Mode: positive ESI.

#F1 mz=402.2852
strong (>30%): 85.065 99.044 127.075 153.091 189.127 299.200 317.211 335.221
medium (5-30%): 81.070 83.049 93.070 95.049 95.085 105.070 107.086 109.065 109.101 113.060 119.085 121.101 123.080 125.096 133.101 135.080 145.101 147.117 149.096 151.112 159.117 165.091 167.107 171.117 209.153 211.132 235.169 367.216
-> Ion C21H40NO6+, likely [M+NH4]+ of C21H36O6; structure open. (p = 0.95). Retention 7.1 min.

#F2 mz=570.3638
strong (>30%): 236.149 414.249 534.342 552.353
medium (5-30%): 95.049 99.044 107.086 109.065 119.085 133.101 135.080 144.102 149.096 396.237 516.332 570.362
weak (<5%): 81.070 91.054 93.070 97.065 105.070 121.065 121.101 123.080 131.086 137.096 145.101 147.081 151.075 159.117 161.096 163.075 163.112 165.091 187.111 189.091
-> Ion C30H52NO9+, likely [M+H]+ of C30H51NO9; structure open. (p = 0.99). Retention 6.7 min.

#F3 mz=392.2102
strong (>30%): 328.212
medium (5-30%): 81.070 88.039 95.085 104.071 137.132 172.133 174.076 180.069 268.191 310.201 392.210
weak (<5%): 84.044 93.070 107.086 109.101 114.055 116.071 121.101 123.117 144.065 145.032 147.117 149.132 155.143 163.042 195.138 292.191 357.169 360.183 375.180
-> Ion C18H34NO6S+, likely [M+H]+ of C18H33NO6S; structure open. (p = 0.77). Retention 7.8 min.

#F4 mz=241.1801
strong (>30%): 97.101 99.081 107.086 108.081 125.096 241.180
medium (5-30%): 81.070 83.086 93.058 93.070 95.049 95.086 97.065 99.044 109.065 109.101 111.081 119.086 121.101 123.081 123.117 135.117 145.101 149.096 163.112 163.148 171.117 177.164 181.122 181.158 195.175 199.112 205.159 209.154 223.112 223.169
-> Ion formula C14H25O3+; adduct and structure open. (p = 0.99). Retention 8.9 min.

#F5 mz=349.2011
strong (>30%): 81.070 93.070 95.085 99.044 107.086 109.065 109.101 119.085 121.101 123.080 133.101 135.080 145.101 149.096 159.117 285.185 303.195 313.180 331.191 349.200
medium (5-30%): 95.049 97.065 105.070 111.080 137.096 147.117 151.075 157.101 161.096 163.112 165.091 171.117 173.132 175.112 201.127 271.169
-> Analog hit: 3,8,12,16-tetramethyl-7,18-dioxatricyclo[13.3.0.06,8]octadeca-2,11,15-trien-17-one | CC1=CCCC2(C)OC2CCC(C)=CC2OC(=O)C(C)=C2CC1 | [M+H]+ | delta +31.9898 | +O2. So [M+H]+ of C20H28O5. The scaffold is a hypothesis. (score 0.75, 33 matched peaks). Retention 8.6 min.

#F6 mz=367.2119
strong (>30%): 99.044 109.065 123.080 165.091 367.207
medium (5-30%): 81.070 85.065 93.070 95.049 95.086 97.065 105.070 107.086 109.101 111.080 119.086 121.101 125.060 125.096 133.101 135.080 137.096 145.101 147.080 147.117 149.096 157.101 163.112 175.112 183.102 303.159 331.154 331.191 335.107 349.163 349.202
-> Main product ions: 165.091 C10H13O2+, 149.096 C10H13O+, 137.096 C9H13O+, 109.065 C7H9O+, 99.044 C5H7O2+, 93.070 C7H9+. Ion formula C20H31O6+; adduct and structure open. (p = 0.98). Retention 6.4 min.

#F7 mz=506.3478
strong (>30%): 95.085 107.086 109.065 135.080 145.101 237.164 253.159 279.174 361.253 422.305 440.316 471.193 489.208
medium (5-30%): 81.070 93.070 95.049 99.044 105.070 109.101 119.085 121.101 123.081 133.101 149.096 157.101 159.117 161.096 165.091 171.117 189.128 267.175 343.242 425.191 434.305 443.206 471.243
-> Fragment formulas: 440.316 C28H42NO3+, 361.253 C26H33O+, 253.159 C18H21O+. Ion formula C29H48NO6+; adduct and structure open. (p = 0.96). Retention 7.1 min.

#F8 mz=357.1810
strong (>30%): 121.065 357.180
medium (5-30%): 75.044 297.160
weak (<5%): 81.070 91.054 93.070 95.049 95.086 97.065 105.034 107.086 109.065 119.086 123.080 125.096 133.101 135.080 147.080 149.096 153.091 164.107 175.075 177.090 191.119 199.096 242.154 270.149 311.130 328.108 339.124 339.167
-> Peaks explained: 297.160 C18H21N2O2+, 121.065 C8H9O+, 75.044 C3H7O2+. Ion C20H25N2O4+, likely [M+H]+ of C20H24N2O4; structure open. (p = 0.82). Retention 6.3 min.

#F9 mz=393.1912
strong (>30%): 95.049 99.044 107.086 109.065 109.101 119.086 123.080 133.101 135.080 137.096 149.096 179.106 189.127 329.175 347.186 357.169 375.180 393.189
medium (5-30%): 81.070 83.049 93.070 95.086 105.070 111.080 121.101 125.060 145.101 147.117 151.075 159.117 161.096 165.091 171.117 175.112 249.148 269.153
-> Assigned ions: 375.180 C21H27O6+, 179.106 C11H15O2+. Ion C21H29O7+, likely [M+H]+ of C21H28O7; structure open. (p = 0.80). Retention 7.0 min.

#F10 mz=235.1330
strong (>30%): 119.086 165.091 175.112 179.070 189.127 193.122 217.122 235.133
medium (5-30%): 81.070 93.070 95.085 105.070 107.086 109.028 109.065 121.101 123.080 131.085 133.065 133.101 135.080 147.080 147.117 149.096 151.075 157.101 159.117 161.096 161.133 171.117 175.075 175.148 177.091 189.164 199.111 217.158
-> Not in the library, but it fragments like Terrecyclic Acid (C=C1C(=O)CC2C3CCC(C(=O)O)C12CC3(C)C) offset by -14.0157 = -CH2. Ion C14H19O3+, neutral C14H18O3. The scaffold is a hypothesis. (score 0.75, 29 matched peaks). Retention 7.5 min.

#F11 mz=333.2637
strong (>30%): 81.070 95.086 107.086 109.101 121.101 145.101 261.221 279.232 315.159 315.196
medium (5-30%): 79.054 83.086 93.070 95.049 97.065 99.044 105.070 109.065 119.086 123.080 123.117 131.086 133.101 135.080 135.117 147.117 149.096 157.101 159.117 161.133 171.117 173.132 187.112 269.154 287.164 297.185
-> Peaks explained: 279.232 C18H31O2+, 95.086 C7H11+, 81.070 C6H9+. Ion C18H37O5+, likely [M+H]+ of C18H36O5; structure open. Likely class: Fatty Acyls. (p = 0.94). Retention 7.4 min.

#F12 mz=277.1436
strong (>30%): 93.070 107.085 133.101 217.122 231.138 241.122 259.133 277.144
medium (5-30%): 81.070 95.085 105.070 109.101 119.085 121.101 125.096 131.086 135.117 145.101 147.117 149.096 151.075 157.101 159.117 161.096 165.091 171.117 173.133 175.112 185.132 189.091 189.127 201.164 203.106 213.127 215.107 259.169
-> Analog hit: 7alpha-Hydroxydehydrocostus lactone | C=C1CCC2(O)C(=C)C(=O)OC2C2C(=C)CCC12 | [M+H]+ | delta +30.0106 | +CH2O. Formula C16H20O4, [M+H]+. Treat the relationship as a lead only. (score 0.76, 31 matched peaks). Retention 9.1 min.

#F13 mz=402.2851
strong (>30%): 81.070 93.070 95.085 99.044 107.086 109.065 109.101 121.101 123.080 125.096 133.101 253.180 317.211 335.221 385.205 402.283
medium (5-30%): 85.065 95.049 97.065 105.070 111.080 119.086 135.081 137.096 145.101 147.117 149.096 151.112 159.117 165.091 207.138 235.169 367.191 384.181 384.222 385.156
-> Peaks explained: 335.221 C20H31O4+, 253.180 C15H25O3+, 125.096 C8H13O+, 99.044 C5H7O2+. Ion formula C21H40NO6+; adduct and structure open. (p = 0.91). Retention 8.4 min.

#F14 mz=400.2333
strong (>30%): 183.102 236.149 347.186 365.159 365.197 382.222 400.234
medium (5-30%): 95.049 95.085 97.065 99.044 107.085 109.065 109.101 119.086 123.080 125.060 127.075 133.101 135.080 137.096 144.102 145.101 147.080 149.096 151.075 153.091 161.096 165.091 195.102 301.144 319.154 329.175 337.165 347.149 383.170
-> Fragment formulas: 382.222 C20H32NO6+, 347.186 C20H27O5+, 337.165 C18H25O6+, 236.149 C10H22NO5+, 183.102 C10H15O3+, 99.044 C5H7O2+. Best ion formula, uncertain: C20H34NO7+. (p = 0.79). Retention 6.2 min.

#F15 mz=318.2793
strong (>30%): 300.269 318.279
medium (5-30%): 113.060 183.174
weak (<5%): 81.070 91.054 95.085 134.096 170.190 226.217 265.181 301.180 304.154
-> Assigned ions: 300.269 C21H34N+, 183.174 C12H23O+, 170.190 C11H24N+. Ion formula C21H36NO+; adduct and structure open. (p = 1.00). Retention 9.4 min.

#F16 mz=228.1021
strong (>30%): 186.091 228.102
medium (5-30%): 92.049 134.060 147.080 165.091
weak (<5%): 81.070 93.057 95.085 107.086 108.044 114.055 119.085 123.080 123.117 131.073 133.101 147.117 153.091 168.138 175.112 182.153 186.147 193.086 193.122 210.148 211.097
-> Ion formula C14H14NO2+; adduct and structure open. (p = 0.99). Retention 6.2 min.

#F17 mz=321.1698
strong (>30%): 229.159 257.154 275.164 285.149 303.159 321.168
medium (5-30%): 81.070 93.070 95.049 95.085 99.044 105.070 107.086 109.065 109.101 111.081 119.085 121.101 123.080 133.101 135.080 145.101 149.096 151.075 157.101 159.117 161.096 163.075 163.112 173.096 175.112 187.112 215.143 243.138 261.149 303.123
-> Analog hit: artemisinin | CC1CCC2C(C)C(=O)OC3OC4(C)CCC1C32OO4 | [M+H-H2O]+ | delta +56.0262 | +C3H4O. Ion formula C18H25O5+. The formula is firmer than the structure. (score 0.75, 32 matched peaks). Retention 6.9 min.

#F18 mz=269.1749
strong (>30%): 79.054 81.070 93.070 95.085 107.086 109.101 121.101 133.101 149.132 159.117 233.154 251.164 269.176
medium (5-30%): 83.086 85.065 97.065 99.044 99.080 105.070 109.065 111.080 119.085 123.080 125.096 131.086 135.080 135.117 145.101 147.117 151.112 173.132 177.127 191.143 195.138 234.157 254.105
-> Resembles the [M+H-H2O]+ spectrum of FA 18:2;O3 (m/z 311.2217); the precursor differs by -C3H6. That gives C15H25O4+. The formula is firmer than the structure. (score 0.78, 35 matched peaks). Retention 7.5 min.

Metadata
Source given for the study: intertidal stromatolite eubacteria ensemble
Mass spectrometer: Q Exactive
Setting: stromatolite barrage pool
Method: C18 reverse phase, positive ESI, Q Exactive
Site: S3
Material: pool water (dissolved organic matter)
Dataset: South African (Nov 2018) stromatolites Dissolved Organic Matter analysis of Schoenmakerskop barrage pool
